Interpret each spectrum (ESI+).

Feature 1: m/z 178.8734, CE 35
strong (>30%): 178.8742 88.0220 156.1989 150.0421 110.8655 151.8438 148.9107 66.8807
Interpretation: Unknown. tR 8.2 min.

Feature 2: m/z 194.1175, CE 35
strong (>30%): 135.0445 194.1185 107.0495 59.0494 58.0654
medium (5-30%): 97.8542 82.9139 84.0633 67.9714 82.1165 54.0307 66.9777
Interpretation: Ion formula C11H16NO2+; adduct and structure open. Estimated probability 1.00. tR 8.2 min.
Annotated peaks: 194.1185 = C11H16NO2+ (precursor); 135.0445 = C8H7O2+ (C3H9N lost); 107.0495 = C7H7O+ (C4H9NO lost); 59.0494 = C3H7O+ (C8H9NO lost); 58.0654 = C3H8N+ (C8H8O2 lost)
Possible structures for C11H16NO2 [M]+ (probability): 0.33 (4-carboxyphenyl)methyl-trimethylazanium, C[N+](C)(C)Cc1ccc(C(=O)O)cc1; 0.67 something else

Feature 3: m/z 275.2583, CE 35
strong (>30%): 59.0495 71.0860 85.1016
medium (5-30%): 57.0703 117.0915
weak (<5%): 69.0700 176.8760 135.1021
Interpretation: Ion C16H35O3+, likely [M+H]+ of C16H34O3; structure open. Estimated probability 0.99. tR 8.2 min.
Annotated peaks: 117.0915 = C6H13O2+ (C10H22O lost); 85.1016 = C6H13+ (C10H22O3 lost); 71.0860 = C5H11+; 59.0495 = C3H7O+; 57.0703 = C4H9+
Possible structures for C16H34O3 [M+H]+ (probability): 0.11 1-(1-decoxypropan-2-yloxy)propan-2-ol, CCCCCCCCCCOCC(C)OCC(C)O; 0.08 CC(C)CCCC(C)CCOCC(C)OCC(C)O (in silico); 0.81 something else

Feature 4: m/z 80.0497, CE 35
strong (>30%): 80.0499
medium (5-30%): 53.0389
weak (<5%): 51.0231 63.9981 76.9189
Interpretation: Ion formula C5H6N+; adduct and structure open. Estimated probability 1.00. tR 8.2 min.
Annotated peaks: 80.0499 = C5H6N+ (precursor); 53.0389 = C4H5+ (HCN lost); 51.0231 = C4H3+ (CH3N lost)

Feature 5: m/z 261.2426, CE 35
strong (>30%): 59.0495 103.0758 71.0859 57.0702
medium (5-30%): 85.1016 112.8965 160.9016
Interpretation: Ion C15H33O3+, likely [M+H]+ of C15H32O3; structure open. Likely class: Organooxygen compounds. Estimated probability 0.97. tR 8.2 min.
Annotated peaks: 103.0758 = C5H11O2+ (C10H22O lost); 85.1016 = C6H13+ (C9H20O3 lost); 71.0859 = C5H11+ (C10H22O3 lost); 59.0495 = C3H7O+; 57.0702 = C4H9+
Possible structures for C15H32O3 [M+H]+ (probability): 0.45 1-[2-(2-methoxyethoxy)ethoxy]decane, CCCCCCCCCCOCCOCCOC; 0.55 something else

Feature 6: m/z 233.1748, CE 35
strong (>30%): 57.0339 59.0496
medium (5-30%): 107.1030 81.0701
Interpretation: Ion formula C12H25O4+; adduct and structure open. Estimated probability 0.98. tR 8.2 min.
Annotated peaks: 81.0701 = C6H9+ (C6H16O4 lost); 59.0496 = C3H7O+ (C9H18O3 lost); 57.0339 = C3H5O+ (C9H20O3 lost)
Possible structures (probability): 0.05 C=CCOCC(C)OCC(C)OCC(C)O as [M+H]+; 0.05 Tetrapropylene glycol, CC(O)COC(C)COC(C)COC(C)CO as [M+H-H2O]+; 0.90 something else

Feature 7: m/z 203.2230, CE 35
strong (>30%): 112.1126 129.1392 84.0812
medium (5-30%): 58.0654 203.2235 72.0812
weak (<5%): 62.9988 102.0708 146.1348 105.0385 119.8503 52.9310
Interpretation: Neutral formula C10H26N4 ([M+H]+); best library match Spermine, SMILES NCCCNCCCCNCCCN. Belongs to Organic nitrogen compounds / Organonitrogen compounds. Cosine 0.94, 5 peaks. tR 8.2 min.
Annotated peaks: 203.2235 = C10H27N4+ (precursor); 129.1392 = C7H17N2+ (C3H10N2 lost); 84.0812 = C5H10N+ (C5H17N3 lost); 72.0812 = C4H10N+ (C6H17N3 lost); 58.0654 = C3H8N+ (C7H19N3 lost)

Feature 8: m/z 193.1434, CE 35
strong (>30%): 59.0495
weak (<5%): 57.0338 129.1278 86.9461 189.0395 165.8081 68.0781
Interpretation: Ion formula C9H21O4+; adduct and structure open. Estimated probability 0.95. tR 8.2 min.
Annotated peaks: 59.0495 = C3H7O+ (C6H14O3 lost); 57.0338 = C3H5O+ (C6H16O3 lost)
Possible structures for C9H20O4 [M+H]+ (probability): 0.25 2-[2-(2-hydroxypropoxy)propoxy]propan-1-ol, CC(O)COC(C)COC(C)CO; 0.12 3-[3-(3-hydroxypropoxy)propoxy]propan-1-ol, OCCCOCCCOCCCO; 0.04 CC(CO)OCCCOCCCO (in silico); 0.59 something else

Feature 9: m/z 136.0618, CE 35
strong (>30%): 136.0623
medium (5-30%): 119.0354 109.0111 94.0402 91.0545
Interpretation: Ion formula C5H6N5+; adduct and structure open. Likely class: Imidazopyrimidines. Estimated probability 1.00. tR 8.2 min.
Annotated peaks: 136.0623 = C5H6N5+ (precursor); 119.0354 = C5H3N4+ (NH3 lost); 94.0402 = C4H4N3+ (CH2N2 lost)

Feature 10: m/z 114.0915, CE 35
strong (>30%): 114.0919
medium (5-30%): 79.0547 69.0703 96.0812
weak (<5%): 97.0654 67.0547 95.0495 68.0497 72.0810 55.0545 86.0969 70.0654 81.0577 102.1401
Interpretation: Ion formula C6H12NO+; adduct and structure open. Estimated probability 1.00. tR 8.2 min.
Annotated peaks: 114.0919 = C6H12NO+ (precursor); 97.0654 = C6H9O+ (NH3 lost); 96.0812 = C6H10N+ (H2O lost); 86.0969 = C5H12N+ (CO lost); 79.0547 = C6H7+ (H2O + NH3 lost); 72.0810 = C4H10N+ (C2H2O lost); 70.0654 = C4H8N+ (C2H4O lost); 69.0703 = C5H9+ (CH3NO lost); 68.0497 = C4H6N+ (C2H6O lost); 67.0547 = C5H7+ (CH5NO lost); 55.0545 = C4H7+ (C2H5NO lost)

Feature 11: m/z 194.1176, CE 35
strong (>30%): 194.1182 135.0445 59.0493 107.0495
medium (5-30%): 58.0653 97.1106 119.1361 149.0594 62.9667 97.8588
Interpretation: Ion formula C11H16NO2+; adduct and structure open. Estimated probability 1.00. tR 8.2 min.
Annotated peaks: 194.1182 = C11H16NO2+ (precursor); 135.0445 = C8H7O2+ (C3H9N lost); 107.0495 = C7H7O+ (C4H9NO lost); 59.0493 = C3H7O+ (C8H9NO lost); 58.0653 = C3H8N+ (C8H8O2 lost)
Possible structures for C11H16NO2 [M]+ (probability): 0.33 (4-carboxyphenyl)methyl-trimethylazanium, C[N+](C)(C)Cc1ccc(C(=O)O)cc1; 0.67 something else

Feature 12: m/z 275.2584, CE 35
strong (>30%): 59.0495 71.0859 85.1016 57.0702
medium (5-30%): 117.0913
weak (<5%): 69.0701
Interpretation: Ion C16H35O3+, likely [M+H]+ of C16H34O3; structure open. Estimated probability 0.99. tR 8.3 min.
Annotated peaks: 117.0913 = C6H13O2+ (C10H22O lost); 85.1016 = C6H13+ (C10H22O3 lost); 71.0859 = C5H11+; 69.0701 = C5H9+; 59.0495 = C3H7O+; 57.0702 = C4H9+
Possible structures for C16H34O3 [M+H]+ (probability): 0.11 1-(1-decoxypropan-2-yloxy)propan-2-ol, CCCCCCCCCCOCC(C)OCC(C)O; 0.08 CC(C)CCCC(C)CCOCC(C)OCC(C)O (in silico); 0.81 something else

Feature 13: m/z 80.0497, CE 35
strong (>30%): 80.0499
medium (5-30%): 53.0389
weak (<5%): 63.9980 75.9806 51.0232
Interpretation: Ion formula C5H6N+; adduct and structure open. Possibly formed in the source. Estimated probability 1.00. tR 8.3 min.
Annotated peaks: 80.0499 = C5H6N+ (precursor); 53.0389 = C4H5+ (HCN lost); 51.0232 = C4H3+ (CH3N lost)

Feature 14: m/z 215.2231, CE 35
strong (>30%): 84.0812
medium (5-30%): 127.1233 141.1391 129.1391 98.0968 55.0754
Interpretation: Ion C11H27N4+, likely [M+H]+ of C11H26N4; structure open. Likely class: Organonitrogen compounds. Estimated probability 0.96. tR 8.3 min.
Annotated peaks: 141.1391 = C8H17N2+ (C3H10N2 lost); 129.1391 = C7H17N2+ (C4H10N2 lost); 127.1233 = C7H15N2+ (C4H12N2 lost); 98.0968 = C6H12N+ (C5H15N3 lost); 84.0812 = C5H10N+ (C6H17N3 lost)
Possible structures for C11H26N4 [M+H]+ (probability): 0.23 C=NCCCNCCCCNCCCN; 0.06 1,4,8,12-tetrazacyclopentadecane, C1CNCCCNCCNCCCNC1; 0.04 1,4,7,11-tetrazacyclopentadecane, C1CCNCCNCCNCCCNC1; 0.67 something else

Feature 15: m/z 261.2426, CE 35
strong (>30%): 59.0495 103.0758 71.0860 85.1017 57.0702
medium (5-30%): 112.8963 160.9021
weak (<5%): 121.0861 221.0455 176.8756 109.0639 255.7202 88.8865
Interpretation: Ion C15H33O3+, likely [M+H]+ of C15H32O3; structure open. Likely class: Organooxygen compounds. Estimated probability 0.97. tR 8.3 min.
Annotated peaks: 121.0861 = C5H13O3+ (C10H20 lost); 103.0758 = C5H11O2+ (C10H22O lost); 85.1017 = C6H13+ (C9H20O3 lost); 71.0860 = C5H11+ (C10H22O3 lost); 59.0495 = C3H7O+; 57.0702 = C4H9+
Possible structures for C15H32O3 [M+H]+ (probability): 0.45 1-[2-(2-methoxyethoxy)ethoxy]decane, CCCCCCCCCCOCCOCCOC; 0.55 something else

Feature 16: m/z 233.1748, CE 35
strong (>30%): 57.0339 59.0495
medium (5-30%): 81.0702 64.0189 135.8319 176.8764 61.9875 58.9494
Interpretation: Ion formula C12H25O4+; adduct and structure open. Estimated probability 0.98. tR 8.3 min.
Annotated peaks: 81.0702 = C6H9+ (C6H16O4 lost); 59.0495 = C3H7O+ (C9H18O3 lost); 57.0339 = C3H5O+ (C9H20O3 lost)
Possible structures (probability): 0.05 C=CCOCC(C)OCC(C)OCC(C)O as [M+H]+; 0.05 Tetrapropylene glycol, CC(O)COC(C)COC(C)COC(C)CO as [M+H-H2O]+; 0.90 something else

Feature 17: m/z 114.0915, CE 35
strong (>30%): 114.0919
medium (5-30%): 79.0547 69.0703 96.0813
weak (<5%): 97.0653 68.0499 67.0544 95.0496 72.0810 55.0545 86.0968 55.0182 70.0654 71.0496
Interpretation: Ion formula C6H12NO+; adduct and structure open. Estimated probability 1.00. tR 8.3 min.
Annotated peaks: 114.0919 = C6H12NO+ (precursor); 97.0653 = C6H9O+ (NH3 lost); 96.0813 = C6H10N+ (H2O lost); 86.0968 = C5H12N+ (CO lost); 79.0547 = C6H7+ (H2O + NH3 lost); 72.0810 = C4H10N+ (C2H2O lost); 70.0654 = C4H8N+ (C2H4O lost); 69.0703 = C5H9+ (CH3NO lost); 68.0499 = C4H6N+ (C2H6O lost); 67.0544 = C5H7+ (CH5NO lost); 55.0545 = C4H7+ (C2H5NO lost); 55.0182 = C3H3O+ (C3H9N lost)

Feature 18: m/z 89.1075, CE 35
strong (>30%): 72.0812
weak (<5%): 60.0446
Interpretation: Ion C4H13N2+, likely [M+H]+ of C4H12N2; structure open. Likely class: Organonitrogen compounds. Estimated probability 0.90. tR 8.3 min.
Annotated peaks: 72.0812 = C4H10N+ (NH3 lost)
Possible structures for C4H12N2 [M+H]+ (probability): 0.08 Putrescine, NCCCCN; 0.05 1,1-Dimethylethylenediamine, CN(C)CCN; 0.04 N-Ethylethylenediamine, CCNCCN; 0.83 something else

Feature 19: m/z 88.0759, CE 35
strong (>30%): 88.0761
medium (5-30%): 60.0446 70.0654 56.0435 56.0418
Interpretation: Ion formula C4H10NO+; adduct and structure open. Estimated probability 0.99. tR 8.3 min.
Annotated peaks: 88.0761 = C4H10NO+ (precursor); 70.0654 = C4H8N+ (H2O lost); 60.0446 = C2H6NO+ (C2H4 lost)
Possible structures for C4H9NO [M+H]+ (probability): 0.28 1-methylazetidin-2-ol, CN1CCC1O; 0.11 N-ethylacetamide, CCNC(C)=O; 0.11 Butyramide, CCCC(N)=O; 0.50 something else

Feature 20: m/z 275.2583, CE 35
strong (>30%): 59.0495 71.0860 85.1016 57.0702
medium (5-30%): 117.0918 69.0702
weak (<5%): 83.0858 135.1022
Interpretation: Ion C16H35O3+, likely [M+H]+ of C16H34O3; structure open. Estimated probability 0.99. tR 8.3 min.
Annotated peaks: 117.0918 = C6H13O2+ (C10H22O lost); 85.1016 = C6H13+ (C10H22O3 lost); 71.0860 = C5H11+; 69.0702 = C5H9+; 59.0495 = C3H7O+; 57.0702 = C4H9+
Possible structures for C16H34O3 [M+H]+ (probability): 0.11 1-(1-decoxypropan-2-yloxy)propan-2-ol, CCCCCCCCCCOCC(C)OCC(C)O; 0.08 CC(C)CCCC(C)CCOCC(C)OCC(C)O (in silico); 0.81 something else

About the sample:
Source: Vibrio cholerae
Instrument: Thermo Fusion Orbitrap
Run details: strain: N16961 background; genotype: wild type; method: hilic pos; material: bacterial cells; sample source: Bacterial origin
Title: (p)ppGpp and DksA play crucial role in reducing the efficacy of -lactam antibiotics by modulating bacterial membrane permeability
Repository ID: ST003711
